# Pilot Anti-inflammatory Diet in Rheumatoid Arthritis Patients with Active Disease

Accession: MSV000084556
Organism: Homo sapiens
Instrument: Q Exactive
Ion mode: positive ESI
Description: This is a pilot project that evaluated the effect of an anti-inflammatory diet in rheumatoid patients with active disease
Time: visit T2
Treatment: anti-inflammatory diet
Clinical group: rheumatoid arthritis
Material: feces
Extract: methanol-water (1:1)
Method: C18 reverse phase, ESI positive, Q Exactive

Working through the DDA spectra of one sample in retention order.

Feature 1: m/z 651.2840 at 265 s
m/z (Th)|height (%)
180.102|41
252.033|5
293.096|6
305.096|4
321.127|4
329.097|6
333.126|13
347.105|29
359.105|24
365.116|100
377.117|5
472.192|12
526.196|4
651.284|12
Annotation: Unknown.

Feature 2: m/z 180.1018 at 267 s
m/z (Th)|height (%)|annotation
107.073|1|
110.097|2|C7H12N+ (loss of C3H2O2)
120.081|12|C8H10N+ (loss of C2H4O2)
121.089|8|C8H11N+•
134.097|2|C9H12N+ (loss of CH2O2)
135.104|1|
136.112|3|C9H14N+ (loss of CO2)
138.091|13|C8H12NO+ (loss of C2H2O)
162.091|6|C10H12NO+ (loss of H2O)
180.102|100|C10H14NO2+ (precursor)
Annotation: Composition C10H14NO2+; not identified further.

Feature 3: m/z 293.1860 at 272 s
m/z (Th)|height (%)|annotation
83.086|4|
108.081|30|C7H10N+
126.092|7|C7H12NO+
150.092|12|C9H12NO+
168.102|100|C9H14NO2+
275.175|5|C16H23N2O2+ (loss of H2O)
293.185|6|C16H25N2O3+ (precursor)
Annotation: Composition C16H25N2O3+; not identified further.

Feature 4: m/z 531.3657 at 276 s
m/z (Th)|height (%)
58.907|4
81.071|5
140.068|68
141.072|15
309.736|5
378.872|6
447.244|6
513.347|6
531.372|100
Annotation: Unknown.

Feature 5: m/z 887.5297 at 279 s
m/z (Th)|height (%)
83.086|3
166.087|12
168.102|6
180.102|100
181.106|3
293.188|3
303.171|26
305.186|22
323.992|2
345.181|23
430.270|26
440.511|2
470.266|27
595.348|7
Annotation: Not annotated.

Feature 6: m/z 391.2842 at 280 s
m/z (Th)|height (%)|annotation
145.101|39|C11H13+
147.117|13|C11H15+
149.133|16|C11H17+
161.133|10|C12H17+
199.148|11|C15H19+
201.164|10|C15H21+
213.164|10|C16H21+
215.180|16|C16H23+
309.258|100|C23H33+ (loss of CH6O4)
319.242|9|C24H31+ (loss of H8O4)
327.267|20|
337.252|24|C24H33O+ (loss of 3 H2O)
355.263|68|C24H35O2+ (loss of 2 H2O)
373.273|36|C24H37O3+ (loss of H2O)
Annotation: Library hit: 12-Ketolithocholic acid; C24H38O4; [M+H]+; CC(CCC(=O)O)C1CCC2C3CCC4CC(O)CCC4(C)C3CC(=O)C12C.

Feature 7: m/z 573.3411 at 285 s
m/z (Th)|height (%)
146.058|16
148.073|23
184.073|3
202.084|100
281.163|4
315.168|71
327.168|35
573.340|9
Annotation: Not annotated.

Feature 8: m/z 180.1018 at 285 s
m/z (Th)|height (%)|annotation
107.073|1|
108.081|1|C7H10N+ (loss of C3H4O2)
110.097|3|C7H12N+ (loss of C3H2O2)
116.972|1|
120.081|12|C8H10N+ (loss of C2H4O2)
121.089|7|C8H11N+•
134.096|2|C9H12N+ (loss of CH2O2)
135.104|1|
136.112|3|C9H14N+ (loss of CO2)
138.091|12|C8H12NO+ (loss of C2H2O)
162.091|5|C10H12NO+ (loss of H2O)
180.102|100|C10H14NO2+ (precursor)
Annotation: Composition C10H14NO2+; not identified further.

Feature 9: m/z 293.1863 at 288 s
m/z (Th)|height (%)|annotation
55.055|2|
67.055|2|
81.071|4|
83.086|5|C6H11+
95.086|4|C7H11+
108.081|29|C7H10N+
109.102|3|
126.092|7|C7H12NO+
150.091|12|C9H12NO+
151.112|2|
168.102|100|C9H14NO2+
275.176|5|C16H23N2O2+ (loss of H2O)
293.183|6|
Annotation: Composition C16H25N2O3+; not identified further.

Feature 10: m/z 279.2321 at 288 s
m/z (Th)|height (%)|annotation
67.055|63|C5H7+
69.071|16|C5H9+
81.071|100|C6H9+
93.071|15|C7H9+
95.086|88|C7H11+
107.086|19|C8H11+
109.102|39|C8H13+
121.102|17|C9H13+
123.117|19|C9H15+
137.133|17|C10H17+
147.117|15|C11H15+
149.023|24|
261.222|18|C18H29O+ (loss of H2O)
279.233|69|C18H31O2+ (precursor)
Annotation: Composition C18H31O2+; not identified further. Likely class: Fatty Acyls.

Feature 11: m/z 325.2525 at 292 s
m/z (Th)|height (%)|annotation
81.071|15|C6H9+
95.016|14|
95.086|15|C7H11+
107.086|11|C8H11+
109.102|15|C8H13+
119.086|14|C9H11+
145.102|30|C11H13+
147.117|72|C11H15+
159.117|10|C12H15+
202.084|10|
211.148|11|C16H19+
215.180|17|C16H23+
307.242|28|C23H31+ (loss of H2O)
325.252|100|C23H33O+ (precursor)
Annotation: Composition C23H33O+; not identified further.

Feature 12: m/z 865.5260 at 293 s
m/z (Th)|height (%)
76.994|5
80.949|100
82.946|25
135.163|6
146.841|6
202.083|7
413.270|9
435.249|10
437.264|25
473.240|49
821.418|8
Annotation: No confident match or formula.

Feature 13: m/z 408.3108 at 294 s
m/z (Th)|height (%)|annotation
107.086|3|
121.101|3|
133.101|3|
145.101|3|
147.117|3|
159.117|4|C12H15+
213.164|7|C16H21+
227.179|4|
285.221|4|
319.242|10|C24H31+ (loss of H11NO4)
337.253|46|C24H33O+ (loss of H9NO3)
355.263|100|C24H35O2+ (loss of 2 H2O + NH3)
373.274|34|C24H37O3+ (loss of H2O + NH3)
408.311|6|C24H42NO4+ (precursor)
Annotation: Composition C24H42NO4+; not identified further.

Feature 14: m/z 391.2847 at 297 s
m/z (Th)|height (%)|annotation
81.071|15|C6H9+
95.086|17|C7H11+
107.086|15|C8H11+
109.102|14|C8H13+
119.086|14|C9H11+
133.101|14|C10H13+
145.102|19|C11H13+
147.117|14|C11H15+
149.023|100|C8H5O3+
309.259|16|C23H33+ (loss of CH6O4)
337.251|17|
355.262|41|
373.273|23|
391.284|31|C24H39O4+ (precursor)
Annotation: Composition C24H39O4+; not identified further. Likely class: Steroids and steroid derivatives.
Candidates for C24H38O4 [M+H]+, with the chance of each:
- 3beta,7alpha-Dihydroxychol-4-en-24-oic Acid, CC(CCC(=O)O)C1CCC2C3C(O)CC4=CC(O)CCC4(C)C3CCC12C: 0.08
- 3beta-Hydroxy-11-oxo-5beta-cholan-24-oic Acid, CC(CCC(=O)O)C1CCC2C3CCC4CC(O)CCC4(C)C3C(=O)CC12C: 0.07
- 3alpha,12beta-Dihydroxy-5beta-chol-9(11)-en-24-oic Acid, CC(CCC(=O)O)C1CCC2C3CCC4CC(O)CCC4(C)C3=CC(O)C12C: 0.06
- 1alpha-Hydroxy-3-oxo-5beta-cholan-24-oic Acid, CC(CCC(=O)O)C1CCC2C3CCC4CC(=O)CC(O)C4(C)C3CCC12C: 0.04
- 7beta-Hydroxy-12-oxo-5beta-cholan-24-oic Acid, CC(CCC(=O)O)C1CCC2C3C(O)CC4CCCCC4(C)C3CC(=O)C12C: 0.04
- not listed: 0.71

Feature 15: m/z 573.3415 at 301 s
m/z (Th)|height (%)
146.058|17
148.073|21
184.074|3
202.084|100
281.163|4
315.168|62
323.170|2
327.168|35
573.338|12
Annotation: Unassigned.

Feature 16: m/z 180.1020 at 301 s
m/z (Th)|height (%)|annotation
82.074|1|
110.097|1|C7H12N+ (loss of C3H2O2)
113.964|1|
116.972|3|
120.081|12|C8H10N+ (loss of C2H4O2)
121.089|7|C8H11N+•
134.097|2|C9H12N+ (loss of CH2O2)
136.112|3|C9H14N+ (loss of CO2)
138.092|14|C8H12NO+ (loss of C2H2O)
138.102|2|
155.974|1|
156.969|1|
162.091|5|C10H12NO+ (loss of H2O)
180.102|100|C10H14NO2+ (precursor)
Annotation: Composition C10H14NO2+; not identified further.

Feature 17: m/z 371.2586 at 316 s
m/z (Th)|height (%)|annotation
81.071|11|C6H9+
91.918|9|
95.086|14|C7H11+
97.065|9|C6H9O+
135.116|12|C10H15+
145.101|10|C11H13+
147.117|22|C11H15+
161.096|11|C11H13O+
161.132|11|C12H17+
163.112|9|C11H15O+
235.171|32|C15H23O2+
325.253|26|C23H33O+ (loss of CH2O2)
353.248|14|C24H33O2+ (loss of H2O)
371.257|100|C24H35O3+ (precursor)
Annotation: Composition C24H35O3+; not identified further. Likely class: Steroids and steroid derivatives.

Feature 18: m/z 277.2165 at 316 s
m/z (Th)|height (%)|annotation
67.055|16|C5H7+
79.055|17|C6H7+
81.071|25|C6H9+
93.070|39|C7H9+
95.086|24|C7H11+
107.086|23|C8H11+
109.102|22|C8H13+
119.086|13|C9H11+
121.101|26|C9H13+
133.102|15|C10H13+
135.117|34|C10H15+
147.118|15|C11H15+
149.133|15|C11H17+
277.217|100|C18H29O2+ (precursor)
Annotation: Composition C18H29O2+; not identified further.

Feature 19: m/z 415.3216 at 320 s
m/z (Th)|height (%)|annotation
81.070|20|C6H9+
95.086|29|C7H11+
107.086|29|C8H11+
109.102|25|C8H13+
115.037|66|
119.086|20|C9H11+
121.101|23|C9H13+
145.102|27|C11H13+
147.117|26|C11H15+
159.117|27|C12H15+
199.148|22|C15H19+
289.216|19|
303.232|29|C20H31O2+
397.310|100|C27H41O2+ (loss of H2O)
Annotation: Ion C27H43O3+, likely [M+H-2H2O]+ of C27H46O5; structure open. Likely class: Steroids and steroid derivatives.
Candidates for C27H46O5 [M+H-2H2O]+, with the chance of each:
- trihydroxycholestanoic acid, CC(CCCC(C)C1CCC2C3C(O)CC4CC(O)CCC4(C)C3CC(O)C12C)C(=O)O: 0.18
- CC(CCCC(C)C1CC(O)C2C3C(O)CC4CC(O)CCC4(C)C3CCC12C)C(=O)O: 0.05
- CC(CCCC(C)C1C(O)CC2C3C(O)CC4CC(O)CCC4(C)C3CCC21C)C(=O)O: 0.03
- not listed: 0.74

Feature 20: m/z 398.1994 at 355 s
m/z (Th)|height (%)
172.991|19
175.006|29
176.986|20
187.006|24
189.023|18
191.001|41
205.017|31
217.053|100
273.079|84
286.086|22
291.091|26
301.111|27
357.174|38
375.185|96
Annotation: Not annotated.

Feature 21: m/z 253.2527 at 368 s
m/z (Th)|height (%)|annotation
55.055|23|C4H7+
57.071|100|C4H9+
67.055|44|C5H7+
71.086|97|C5H11+
81.071|94|C6H9+
83.086|25|C6H11+
85.102|33|C6H13+
95.086|78|C7H11+
97.102|28|C7H13+
109.102|58|C8H13+
113.096|22|C7H13O+
123.117|43|C9H15+
141.128|80|C9H17O+
253.253|42|C17H33O+ (precursor)
Annotation: Composition C17H33O+; not identified further. Likely class: Fatty Acyls.

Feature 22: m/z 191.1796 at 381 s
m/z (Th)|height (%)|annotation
69.071|10|C5H9+
81.071|6|C6H9+
83.086|8|C6H11+
93.070|9|C7H9+ (loss of C7H14)
95.086|39|C7H11+ (loss of C7H12)
97.102|5|C7H13+ (loss of C7H10)
107.086|21|C8H11+ (loss of C6H12)
109.102|18|C8H13+ (loss of C6H10)
121.102|45|C9H13+ (loss of C5H10)
123.117|3|C9H15+ (loss of C5H8)
135.117|36|C10H15+ (loss of C4H8)
140.951|4|
149.132|10|C11H17+ (loss of C3H6)
191.180|100|C14H23+ (precursor)
Annotation: Composition C14H23+; not identified further.

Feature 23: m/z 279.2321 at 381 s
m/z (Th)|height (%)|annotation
67.055|54|C5H7+
69.071|14|C5H9+
81.071|88|C6H9+
93.070|14|C7H9+
95.086|77|C7H11+
107.086|17|C8H11+
109.102|40|C8H13+
121.101|21|C9H13+
123.117|19|C9H15+
135.117|18|C10H15+
147.117|20|C11H15+
149.024|16|
261.222|29|C18H29O+ (loss of H2O)
279.232|100|C18H31O2+ (precursor)
Annotation: Composition C18H31O2+; not identified further. Likely class: Fatty Acyls.

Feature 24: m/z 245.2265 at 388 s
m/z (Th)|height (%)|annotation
81.071|16|C6H9+
93.070|11|C7H9+
95.086|15|C7H11+
107.086|12|C8H11+
119.086|19|C9H11+
121.101|14|C9H13+
133.101|31|C10H13+
135.117|11|C10H15+
147.117|20|C11H15+ (loss of C7H14)
149.132|11|C11H17+ (loss of C7H12)
161.132|24|C12H17+ (loss of C6H12)
175.148|19|C13H19+ (loss of C5H10)
189.163|13|
245.226|100|C18H29+ (precursor)
Annotation: Composition C18H29+; not identified further. May be an in-source fragment.

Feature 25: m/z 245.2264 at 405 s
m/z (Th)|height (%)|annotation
81.071|14|C6H9+
91.055|27|C7H7+
95.086|21|C7H11+
105.071|13|C8H9+
109.102|11|C8H13+
119.086|23|C9H11+
121.101|21|C9H13+
133.101|36|C10H13+
135.117|11|C10H15+
147.117|31|C11H15+ (loss of C7H14)
161.133|23|C12H17+ (loss of C6H12)
175.149|15|C13H19+ (loss of C5H10)
235.897|17|
245.227|100|C18H29+ (precursor)
Annotation: Composition C18H29+; not identified further.

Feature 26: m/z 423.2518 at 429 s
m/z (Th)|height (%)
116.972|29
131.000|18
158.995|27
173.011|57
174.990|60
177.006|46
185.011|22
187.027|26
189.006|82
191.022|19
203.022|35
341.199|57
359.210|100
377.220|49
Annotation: Unassigned.

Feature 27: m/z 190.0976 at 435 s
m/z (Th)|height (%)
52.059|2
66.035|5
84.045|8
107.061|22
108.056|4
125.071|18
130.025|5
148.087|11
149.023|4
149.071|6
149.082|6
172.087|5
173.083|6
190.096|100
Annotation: Unknown.

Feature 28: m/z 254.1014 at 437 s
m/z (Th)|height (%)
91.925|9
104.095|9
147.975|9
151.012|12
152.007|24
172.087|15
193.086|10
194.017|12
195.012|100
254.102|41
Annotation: Not annotated.

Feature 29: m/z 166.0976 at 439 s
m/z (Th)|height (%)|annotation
84.045|8|C4H6NO+ (loss of C4H6N2)
115.964|18|
116.972|6|
124.087|100|C6H10N3+ (loss of C2H2O)
125.071|9|C6H9N2O+ (loss of C2H3N)
125.082|2|
133.975|4|
148.087|3|
166.098|42|C8H12N3O+ (precursor)
Annotation: Ion C8H12N3O+, likely [M+H]+ of C8H11N3O; structure open. Likely class: Organonitrogen compounds.
Candidates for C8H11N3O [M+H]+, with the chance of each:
- N-(4,6-dimethylpyrimidin-2-yl)acetamide, CC(=O)Nc1nc(C)cc(C)n1: 0.05
- N-(2,5-dimethylpyrimidin-4-yl)acetamide, CC(=O)Nc1nc(C)ncc1C (in silico): 0.05
- not listed: 0.90

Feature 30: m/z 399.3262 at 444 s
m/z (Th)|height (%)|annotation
57.071|27|C4H9+
69.071|29|C5H9+
71.086|28|C5H11+
81.071|23|C6H9+
83.086|35|C6H11+
95.086|39|C7H11+
97.102|19|C7H13+
109.102|23|C8H13+
121.065|27|C8H9O+
135.117|20|C10H15+
173.097|23|C12H13O+
269.191|18|C19H25O+
381.315|41|C27H41O+ (loss of H2O)
399.325|100|C27H43O2+ (precursor)
Annotation: Composition C27H43O2+; not identified further. Likely class: Steroids and steroid derivatives.
Candidates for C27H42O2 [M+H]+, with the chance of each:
- CC(CCCC(C)(C)O)C1CCC2C3CC=C4CC(=O)C=CC4(C)C3CCC12C: 0.24
- CC(C)CCCC(C)C1CCC2C3CC(=O)C4CC(=O)C=CC4(C)C3CCC12C: 0.11
- CC(C)CCCC(C)C1CCC2C3CCC45OC4C(=O)C=CC5(C)C3CCC12C: 0.09
- CC(C)CCCC(C)C1CCC2C3C=CC4=CC(=O)CC(O)C4(C)C3CCC12C: 0.05
- not listed: 0.51

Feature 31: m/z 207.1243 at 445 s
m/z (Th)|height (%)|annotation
83.061|20|C4H7N2+
84.045|7|C4H6NO+
115.964|51|
124.087|22|C6H10N3+ (loss of C4H5NO)
125.072|3|
133.975|14|
148.087|41|C8H10N3+ (loss of C2H5NO)
156.990|2|
165.114|100|C8H13N4+ (loss of C2H2O)
165.991|5|
166.098|42|C8H12N3O+ (loss of C2H3N)
184.002|9|
190.098|4|
207.124|41|C10H15N4O+ (precursor)
Annotation: Composition C10H15N4O+; not identified further.

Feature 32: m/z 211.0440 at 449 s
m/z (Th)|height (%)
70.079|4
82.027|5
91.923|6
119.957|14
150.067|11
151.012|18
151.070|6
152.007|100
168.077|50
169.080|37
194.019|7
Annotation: Unknown.

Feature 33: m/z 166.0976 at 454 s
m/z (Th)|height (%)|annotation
84.045|12|C4H6NO+ (loss of C4H6N2)
115.964|5|
124.087|100|C6H10N3+ (loss of C2H2O)
125.071|9|C6H9N2O+ (loss of C2H3N)
148.087|3|
149.072|2|
166.098|44|C8H12N3O+ (precursor)
Annotation: Ion C8H12N3O+, likely [M+H]+ of C8H11N3O; structure open. Likely class: Organonitrogen compounds.
Candidates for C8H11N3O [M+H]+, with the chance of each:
- N-(4,6-dimethylpyrimidin-2-yl)acetamide, CC(=O)Nc1nc(C)cc(C)n1: 0.05
- N-(2,5-dimethylpyrimidin-4-yl)acetamide, CC(=O)Nc1nc(C)ncc1C (in silico): 0.05
- not listed: 0.90
